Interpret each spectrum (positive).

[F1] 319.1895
(319.1879 100.0%) (C19H27O4+ precursor); (273.1843 36.3%) (C18H25O2+); (255.1739 27.0%) (C18H23O+); (291.1951 13.5%) (C18H27O3+); (301.1787 11.0%) (C19H25O3+); (245.1895 9.3%) (C17H25O+); (227.1789 7.3%) (C17H23+); (211.1477 6.5%) (C16H19+); (237.1635 4.2%) (C18H21+); (283.1681 3.5%) (C19H23O2+); (275.1625 3.3%) (C17H23O3+); (125.0958 2.5%) (C8H13O+); (191.1064 2.2%) (C12H15O2+); (229.1582 2.1%) (C16H21O+); (301.2138 2.1%); (149.0956 1.9%) (C10H13O+); (193.1214 1.9%) (C12H17O2+); (257.1888 1.8%) (C18H25O+); (95.0851 1.6%) (C7H11+); (233.1164 1.5%) (C14H17O3+); (217.1232 1.5%); (301.1435 1.4%).
Composition C19H27O4+; not identified further. (p = 1.00). Retention time: 7.4 min.

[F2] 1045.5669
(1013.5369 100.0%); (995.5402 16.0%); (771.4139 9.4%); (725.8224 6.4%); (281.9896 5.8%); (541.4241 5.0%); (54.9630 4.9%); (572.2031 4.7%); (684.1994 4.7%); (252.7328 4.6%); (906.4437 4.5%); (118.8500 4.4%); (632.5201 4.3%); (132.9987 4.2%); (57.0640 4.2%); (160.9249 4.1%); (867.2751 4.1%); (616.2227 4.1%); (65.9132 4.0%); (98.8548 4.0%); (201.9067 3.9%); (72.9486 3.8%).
No annotation. Retention time: 9.5 min.

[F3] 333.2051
(333.2017 100.0%) (C20H29O4+ precursor); (167.1062 34.7%) (C10H15O2+); (287.2000 15.9%) (C19H27O2+); (315.1924 7.3%); (107.0851 7.2%) (C8H11+); (243.2090 3.8%) (C18H27+); (305.2092 3.2%); (139.1115 2.9%) (C9H15O+); (269.1889 2.9%) (C19H25O+); (315.1573 2.7%); (149.0954 2.5%) (C10H13O+); (273.1477 2.3%); (315.2290 2.2%); (275.1601 2.1%); (297.1841 1.8%); (123.0793 1.6%); (95.0847 1.6%) (C7H11+); (121.0999 1.5%) (C9H13+); (191.0688 1.5%); (217.1199 1.2%); (273.1827 1.2%); (179.1048 1.2%).
Level 3: C20H28O4 | [M+H]+ | 9-hydroxy-7-(2-hydroxypropan-2-yl)-1,4a-dimethyl-2,3,4,9,10,10a-hexahydrophenanthrene-1-carboxylic acid or isomer | CC(C)(O)c1ccc2c(c1)C(O)CC1C(C)(C(=O)O)CCCC21C. (Lipids and lipid-like molecules > Prenol lipids). Retention time: 7.7 min.

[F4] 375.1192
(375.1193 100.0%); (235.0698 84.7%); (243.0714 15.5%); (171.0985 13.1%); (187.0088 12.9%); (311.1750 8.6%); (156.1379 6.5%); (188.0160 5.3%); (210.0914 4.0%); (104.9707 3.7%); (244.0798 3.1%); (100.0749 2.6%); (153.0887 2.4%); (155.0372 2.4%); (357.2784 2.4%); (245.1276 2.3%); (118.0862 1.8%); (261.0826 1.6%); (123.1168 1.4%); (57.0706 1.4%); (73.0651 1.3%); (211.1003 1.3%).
Unknown. Retention time: 9.9 min.

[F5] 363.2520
(149.0228 100.0%) (C8H5O3+); (57.0705 25.0%) (C4H9+); (89.0592 11.4%); (133.0857 7.5%); (57.0676 6.8%); (167.0332 4.3%) (C8H7O4+); (71.0851 4.1%) (C5H11+); (109.1009 3.3%); (195.1219 3.1%); (345.2787 2.6%); (121.1003 2.2%); (123.1161 2.1%); (97.1009 2.0%); (99.1159 2.0%); (95.0853 2.0%); (151.0960 1.7%); (135.1161 1.6%); (85.0647 1.6%); (149.1315 1.6%); (190.0494 1.5%); (133.1008 1.5%); (85.1010 1.1%).
Ion C22H35O4+, likely [M+H]+ of C22H34O4; structure open. Class: Benzene and substituted derivatives. (p = 0.97). Retention time: 10.9 min.
Structure candidates for C22H34O4 [M+H]+, most likely first: Diisoheptyl phthalate, CC(C)CCCCOC(=O)c1ccccc1C(=O)OCCCCC(C)C 20%; Diheptyl phthalate, CCCCCCCOC(=O)c1ccccc1C(=O)OCCCCCCC 20%; bis(2,4-dimethylpentan-3-yl) benzene-1,2-dicarboxylate, CC(C)C(OC(=O)c1ccccc1C(=O)OC(C(C)C)C(C)C)C(C)C 5%; other 55%

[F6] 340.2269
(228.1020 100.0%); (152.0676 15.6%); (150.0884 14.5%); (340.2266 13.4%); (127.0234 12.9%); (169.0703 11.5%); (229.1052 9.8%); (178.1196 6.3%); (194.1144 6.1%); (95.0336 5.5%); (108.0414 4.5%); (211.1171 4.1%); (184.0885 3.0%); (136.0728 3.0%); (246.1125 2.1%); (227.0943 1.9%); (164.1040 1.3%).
Unknown. Retention time: 9.9 min.

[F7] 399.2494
(199.0724 100.0%) (C6H16O5P+); (101.0956 29.1%) (C6H13O+); (143.0099 23.4%) (C2H8O5P+); (83.0850 19.4%) (C6H11+); (299.1607 16.8%) (C12H28O6P+); (57.0704 11.0%) (C4H9+); (367.2580 9.8%); (98.9836 8.0%) (H4O4P+); (124.9994 5.0%) (C2H6O4P+); (243.0987 4.3%) (C8H20O6P+); (55.0548 4.2%); (297.2155 3.7%); (57.0675 2.8%); (225.0879 2.2%) (C8H18O5P+); (109.1006 2.0%); (142.1222 1.6%); (325.2119 1.5%); (189.1111 1.3%); (125.0953 1.3%); (55.0521 1.2%); (116.9940 1.2%); (381.2403 1.2%).
[M+H]+, C18H39O7P, CCCCOCCOP(=O)(OCCOCCCC)OCCOCCCC, Tri(butoxyethyl)phosphate [level 2]. Compound class: Organic phosphoric acids and derivatives. Retention time: 9.6 min.

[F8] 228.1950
(175.1476 100.0%) (C13H19+); (95.0851 59.1%) (C7H11+); (109.1007 55.2%) (C8H13+); (193.1581 51.1%) (C13H21O+); (210.1846 48.2%) (C13H24NO+); (228.1953 36.5%) (C13H26NO2+ precursor); (83.0851 25.9%) (C6H11+); (97.1007 25.1%) (C7H13+); (133.1007 20.0%) (C10H13+); (211.1686 18.9%) (C13H23O2+); (81.0694 18.4%) (C6H9+); (151.1477 16.8%) (C11H19+); (119.0851 13.2%) (C9H11+); (147.1164 12.4%) (C11H15+); (111.0800 12.2%) (C7H11O+); (137.0957 11.9%); (123.1164 9.3%) (C9H15+); (149.1320 8.4%) (C11H17+); (135.1164 7.1%) (C10H15+); (129.0907 7.0%) (C7H13O2+); (69.0695 7.0%) (C5H9+); (67.0538 7.0%) (C5H7+).
Composition C13H26NO2+; not identified further. Class: Fatty Acyls. (p = 1.00). Retention time: 8.2 min.

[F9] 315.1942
(187.1112 100.0%) (C13H15O+); (315.1945 91.5%) (C20H27O3+ precursor); (269.1893 13.0%) (C19H25O+); (188.1145 10.5%); (227.1425 5.7%) (C16H19O+); (199.1112 5.2%) (C14H15O+); (213.1268 2.4%) (C15H17O+); (147.0800 2.2%) (C10H11O+); (270.1928 2.2%); (273.1478 2.0%) (C17H21O3+); (227.1775 1.4%) (C17H23+); (145.0644 1.3%) (C10H9O+); (251.1788 1.2%) (C19H23+).
1,4a-dimethyl-9-oxo-7-propan-2-yl-3,4,10,10a-tetrahydro-2H-phenanthrene-1-carboxylic acid, C20H26O3, [M+H]+, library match (level 2). SMILES CC(C)c1ccc2c(c1)C(=O)CC1C(C)(C(=O)O)CCCC21C. Class: Lipids and lipid-like molecules / Prenol lipids. Retention time: 9.1 min.

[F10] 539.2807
(539.2823 100.0%) (C26H44NaO10+ precursor); (521.2701 60.2%) (C26H42NaO9+); (321.2022 44.5%) (C17H30NaO4+); (449.2490 21.4%) (C23H38NaO7+); (431.2383 8.2%) (C23H36NaO6+); (303.1914 7.9%) (C17H28NaO3+); (395.1669 5.7%) (C18H28NaO8+); (193.0838 3.9%); (351.1774 3.9%) (C17H28NaO6+); (195.0996 3.6%); (309.1299 3.5%) (C14H22NaO6+); (249.1102 3.3%) (C14H17O4+); (123.0417 3.3%) (C5H8NaO2+); (293.1728 3.2%) (C17H25O4+); (367.1719 3.2%) (C17H28NaO7+); (379.1711 3.2%) (C18H28NaO7+); (209.0780 3.1%) (C9H14NaO4+); (221.1144 3.1%) (C11H18NaO3+); (235.1303 3.0%) (C12H20NaO3+); (151.0742 2.9%) (C9H11O2+); (273.1454 2.9%) (C15H22NaO3+); (241.0680 2.9%) (C9H14NaO6+).
Ion C26H44NaO10+, likely [M+Na]+ of C26H44O10; structure open. (p = 0.95). Retention time: 8.0 min.

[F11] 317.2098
(317.2093 100.0%) (C20H29O3+ precursor); (299.2001 13.3%) (C20H27O2+); (271.2041 12.5%) (C19H27O+); (159.0650 7.4%); (299.1635 6.7%); (271.1687 5.5%) (C18H23O2+); (257.1156 5.0%); (217.1062 4.6%); (257.1521 4.0%) (C17H21O2+); (125.0957 3.6%) (C8H13O+); (149.0952 3.5%) (C10H13O+); (109.1006 3.4%) (C8H13+); (134.0806 3.4%); (257.1900 3.1%); (299.1261 3.1%); (163.1106 3.0%) (C11H15O+); (133.1007 3.0%) (C10H13+); (281.1885 3.0%) (C20H25O+); (95.0852 2.9%) (C7H11+); (123.0797 2.9%) (C8H11O+); (173.1308 2.9%) (C13H17+); (225.0898 2.8%).
Composition C20H29O3+; not identified further. (p = 1.00). Retention time: 8.3 min.

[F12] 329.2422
(297.2160 100.0%) (C16H29N2O3+); (227.1745 11.2%) (C12H23N2O2+); (168.1374 3.1%); (129.0542 2.3%); (127.1111 2.2%); (225.1580 2.0%); (311.1999 1.9%); (243.1693 1.9%); (101.0610 1.6%); (147.0658 1.6%); (205.0870 1.5%); (311.1628 1.3%); (283.1683 1.2%); (109.1025 1.1%).
Composition C17H33N2O4+; not identified further. (p = 0.99). Retention time: 8.1 min.

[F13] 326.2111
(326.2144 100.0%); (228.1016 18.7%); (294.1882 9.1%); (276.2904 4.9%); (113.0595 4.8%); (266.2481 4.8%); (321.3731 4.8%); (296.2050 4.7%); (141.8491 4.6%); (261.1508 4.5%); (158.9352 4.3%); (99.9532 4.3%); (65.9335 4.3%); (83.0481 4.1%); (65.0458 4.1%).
No confident match or formula. Retention time: 9.6 min.

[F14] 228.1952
(175.1476 100.0%) (C13H19+); (210.1850 72.8%) (C13H24NO+); (95.0850 62.7%) (C7H11+); (109.1006 58.2%) (C8H13+); (193.1581 53.2%) (C13H21O+); (228.1952 45.4%) (C13H26NO2+ precursor); (83.0850 27.0%) (C6H11+); (97.1006 26.0%) (C7H13+); (133.1007 21.9%) (C10H13+); (210.1675 20.3%); (100.1115 19.3%) (C6H14N+); (81.0694 19.1%) (C6H9+); (211.1685 16.6%) (C13H23O2+); (101.1148 16.0%); (151.1477 15.9%) (C11H19+); (119.0851 15.1%) (C9H11+); (111.0799 12.6%) (C7H11O+); (147.1164 12.0%) (C11H15+); (137.0954 11.1%); (149.1320 9.2%) (C11H17+); (123.1162 8.2%) (C9H15+); (135.1164 8.0%) (C10H15+).
Composition C13H26NO2+; not identified further. Class: Fatty Acyls. (p = 1.00). Retention time: 10.7 min.

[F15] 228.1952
(210.1842 100.0%) (C13H24NO+); (228.1962 76.2%) (C13H26NO2+ precursor); (175.1476 73.6%) (C13H19+); (95.0850 43.9%) (C7H11+); (109.1007 35.6%) (C8H13+); (193.1581 30.0%) (C13H21O+); (97.1006 21.7%) (C7H13+); (210.1679 19.1%); (133.1006 15.8%) (C10H13+); (211.1682 14.9%) (C13H23O2+); (83.0849 14.7%) (C6H11+); (100.1115 14.4%) (C6H14N+); (101.1152 12.5%); (81.0693 11.5%) (C6H9+); (151.1479 10.9%) (C11H19+); (119.0850 10.8%) (C9H11+); (147.1166 10.4%) (C11H15+); (111.0799 8.4%) (C7H11O+); (123.1167 6.9%) (C9H15+); (137.0958 6.6%); (149.1321 6.6%) (C11H17+); (69.0703 5.3%) (C5H9+).
Composition C13H26NO2+; not identified further. Class: Fatty Acyls. (p = 1.00). Retention time: 7.3 min.

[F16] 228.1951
(175.1476 100.0%) (C13H19+); (95.0850 57.2%) (C7H11+); (109.1007 53.4%) (C8H13+); (193.1581 50.4%) (C13H21O+); (210.1844 48.0%) (C13H24NO+); (228.1953 33.9%) (C13H26NO2+ precursor); (83.0851 25.8%) (C6H11+); (97.1006 24.7%) (C7H13+); (133.1007 18.5%) (C10H13+); (81.0694 17.9%) (C6H9+); (211.1687 17.0%) (C13H23O2+); (151.1476 16.8%) (C11H19+); (119.0850 14.7%) (C9H11+); (147.1163 12.2%) (C11H15+); (111.0800 11.3%) (C7H11O+); (137.0956 11.2%); (123.1163 9.6%) (C9H15+); (149.1320 7.8%) (C11H17+); (69.0694 7.3%) (C5H9+); (111.1163 7.1%) (C8H15+); (97.0642 6.9%) (C6H9O+); (135.1164 6.7%) (C10H15+).
Composition C13H26NO2+; not identified further. Class: Fatty Acyls. (p = 1.00). Retention time: 10.8 min.

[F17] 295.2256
(295.2256 100.0%) (C18H31O3+ precursor); (277.2151 51.1%) (C18H29O2+); (267.2307 8.6%) (C17H31O2+); (151.1111 7.3%) (C10H15O+); (109.1006 6.9%) (C8H13+); (95.0849 5.9%) (C7H11+); (249.2204 5.9%) (C17H29O+); (121.1006 5.0%) (C9H13+); (135.1162 5.0%) (C10H15+); (221.1523 4.5%) (C14H21O2+); (149.1320 4.5%) (C11H17+); (99.0801 4.4%) (C6H11O+); (137.0956 4.2%) (C9H13O+); (81.0694 3.8%) (C6H9+); (179.1425 3.7%) (C12H19O+); (139.1111 3.7%) (C9H15O+); (191.1788 3.6%) (C14H23+); (123.1163 3.4%) (C9H15+); (161.1317 3.2%) (C12H17+); (259.2044 3.1%) (C18H27O+); (107.0851 3.1%) (C8H11+); (71.0852 3.0%) (C5H11+).
Ion C18H31O3+, likely [M+H]+ of C18H30O3; structure open. (p = 0.98). Retention time: 9.0 min.

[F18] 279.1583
(149.0228 100.0%) (C8H5O3+); (109.1006 14.8%) (C8H13+); (95.0851 14.3%) (C7H11+); (261.2199 12.4%); (279.1590 11.3%) (C16H23O4+ precursor); (123.1162 9.7%) (C9H15+); (81.0694 9.0%) (C6H9+); (121.1007 8.0%) (C9H13+); (135.1164 7.4%) (C10H15+); (261.1836 6.5%); (137.0956 6.1%) (C9H13O+); (137.1325 5.9%) (C10H17+); (251.1416 5.5%); (57.0702 5.3%) (C4H9+); (149.1320 5.0%) (C11H17+); (107.0849 4.5%) (C8H11+); (151.1108 4.4%) (C10H15O+); (133.1007 4.4%) (C10H13+); (147.1162 4.3%) (C11H15+); (243.2097 4.0%); (261.1467 4.0%); (165.1269 3.9%).
Ion C16H23O4+, likely [M+H]+ of C16H22O4; structure open. Class: Benzene and substituted derivatives. (p = 1.00). Retention time: 9.7 min.
Structure candidates for C16H22O4 [M+H]+, most likely first: Dibutyl phthalate, CCCCOC(=O)c1ccccc1C(=O)OCCCC 30%; Diisobutyl phthalate, CC(C)COC(=O)c1ccccc1C(=O)OCC(C)C 11%; Octyl hydrogen phthalate, CCCCCCCCOC(=O)c1ccccc1C(=O)O 10%; MEHP, CCCCC(CC)COC(=O)c1ccccc1C(=O)O 8%; other 41%

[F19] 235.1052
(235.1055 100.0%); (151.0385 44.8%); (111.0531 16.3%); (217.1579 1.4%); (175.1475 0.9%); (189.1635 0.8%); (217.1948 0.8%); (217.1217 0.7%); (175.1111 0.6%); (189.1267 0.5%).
No confident match or formula. Retention time: 9.1 min.

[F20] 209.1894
(209.1892 100.0%) (C14H25O+ precursor); (153.1269 8.6%) (C10H17O+); (191.1061 8.2%); (135.1163 8.0%) (C10H15+); (191.1421 7.6%); (149.1320 6.8%) (C11H17+); (149.0958 6.3%); (163.1112 6.2%); (167.1425 5.6%) (C11H19O+); (95.0851 5.6%) (C7H11+); (125.0956 5.3%) (C8H13O+); (109.1005 4.8%) (C8H13+); (121.1006 4.5%) (C9H13+); (191.1788 4.4%) (C14H23+); (100.1113 3.8%); (107.0850 3.6%) (C8H11+); (181.0998 3.6%); (151.1109 3.5%) (C10H15O+); (109.0643 3.4%) (C7H9O+); (139.0858 3.1%); (83.0850 3.0%) (C6H11+); (163.1478 3.0%) (C12H19+).
Composition C14H25O+; not identified further. (p = 1.00). Retention time: 8.3 min.

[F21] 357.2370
(325.2112 100.0%) (C17H29N2O4+); (357.2374 19.1%) (C18H33N2O5+ precursor); (255.1697 17.8%) (C13H23N2O3+); (326.2143 16.3%); (242.1381 3.4%); (271.1645 3.2%); (256.1730 2.0%); (289.1751 1.4%); (239.1385 1.3%).
Composition C18H33N2O5+; not identified further. (p = 0.97). Retention time: 8.7 min.

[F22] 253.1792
(253.1800 100.0%) (C15H25O3+ precursor); (235.1684 61.7%) (C15H23O2+); (235.1330 22.0%); (121.1009 19.1%) (C9H13+); (95.0850 17.6%) (C7H11+); (217.1580 17.5%) (C15H21O+); (137.0953 16.6%) (C9H13O+); (175.1475 16.4%) (C13H19+); (109.1004 15.8%) (C8H13+); (123.0799 15.4%) (C8H11O+); (207.1739 15.1%) (C14H23O+); (189.1625 13.5%) (C14H21+); (199.1483 12.8%); (211.1119 12.8%); (207.1389 12.2%); (225.0922 12.1%); (133.1008 12.0%) (C10H13+); (235.1122 11.2%); (179.1060 10.9%) (C11H15O2+); (161.1325 10.4%) (C12H17+); (147.1171 10.3%) (C11H15+); (123.1172 10.0%) (C9H15+).
Ion C15H25O3+, likely [M+H]+ of C15H24O3; structure open. (p = 0.93). Retention time: 7.9 min.
Structure candidates for C15H24O3 [M+H]+, most likely first: 9-(3,5-dimethylfuran-2-yl)-nonanoic acid, Cc1cc(C)c(CCCCCCCCC(=O)O)o1 8%; 3-Methyl-5-propyl-2-furanheptanoic acid, CCCc1cc(C)c(CCCCCCC(=O)O)o1 4%; other 88%

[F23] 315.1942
(315.1941 100.0%) (C20H27O3+ precursor); (187.1109 71.9%) (C13H15O+); (269.1888 12.2%) (C19H25O+); (227.1422 4.9%) (C16H19O+); (199.1109 3.5%) (C14H15O+); (213.1265 2.2%) (C15H17O+); (273.1469 2.2%) (C17H21O3+); (147.0797 1.7%) (C10H11O+); (297.1841 1.6%); (251.1784 1.5%) (C19H23+); (227.1771 1.2%); (145.0639 1.1%) (C10H9O+); (209.1312 0.9%) (C16H17+); (173.0947 0.9%) (C12H13O+); (131.0847 0.8%) (C10H11+); (255.1730 0.8%); (173.1319 0.7%) (C13H17+).
[M+H]+ of 1,4a-dimethyl-9-oxo-7-propan-2-yl-3,4,10,10a-tetrahydro-2H-phenanthrene-1-carboxylic acid (C20H26O3); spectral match. CC(C)c1ccc2c(c1)C(=O)CC1C(C)(C(=O)O)CCCC21C. (Lipids and lipid-like molecules > Prenol lipids). Retention time: 9.2 min.

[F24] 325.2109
(325.2105 100.0%) (C17H29N2O4+ precursor); (293.1849 27.2%) (C16H25N2O3+); (295.2003 14.3%) (C16H27N2O3+); (223.1433 9.6%) (C12H19N2O2+); (138.1272 5.2%) (C9H16N+); (182.1169 3.8%) (C10H16NO2+); (255.1693 3.4%) (C13H23N2O3+); (144.1014 3.0%) (C7H14NO2+); (269.1846 2.4%) (C14H25N2O3+); (209.1277 1.1%) (C11H17N2O2+); (263.1733 1.0%); (265.1918 0.8%); (109.1005 0.8%); (297.2146 0.7%); (121.1012 0.7%); (95.0856 0.6%); (237.1613 0.6%); (154.1224 0.6%); (241.1537 0.5%).
Composition C17H29N2O4+; not identified further. (p = 0.99). Retention time: 8.8 min.

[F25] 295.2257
(295.2259 100.0%) (C18H31O3+ precursor); (277.2151 61.7%) (C18H29O2+); (162.0519 31.9%); (108.0803 19.1%); (109.1007 7.1%) (C8H13+); (95.0849 6.2%) (C7H11+); (135.1159 6.0%) (C10H15+); (151.1113 5.6%) (C10H15O+); (121.1004 5.3%) (C9H13+); (249.2206 5.3%) (C17H29O+); (267.2316 5.1%) (C17H31O2+); (149.1319 4.9%) (C11H17+); (161.1320 4.8%) (C12H17+); (123.1164 4.7%) (C9H15+); (99.0800 4.6%) (C6H11O+); (81.0694 4.3%) (C6H9+); (191.1779 4.2%) (C14H23+); (277.1808 4.2%); (137.0959 4.1%) (C9H13O+); (259.2044 4.0%) (C18H27O+); (179.1418 4.0%) (C12H19O+); (107.0850 3.8%) (C8H11+).
Composition C18H31O3+; not identified further. (p = 1.00). Retention time: 9.0 min.

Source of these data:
Source given for the study: environmental samples
Instrument: LTQ Orbitrap Elite
Material: sea spray aerosol on filter
Data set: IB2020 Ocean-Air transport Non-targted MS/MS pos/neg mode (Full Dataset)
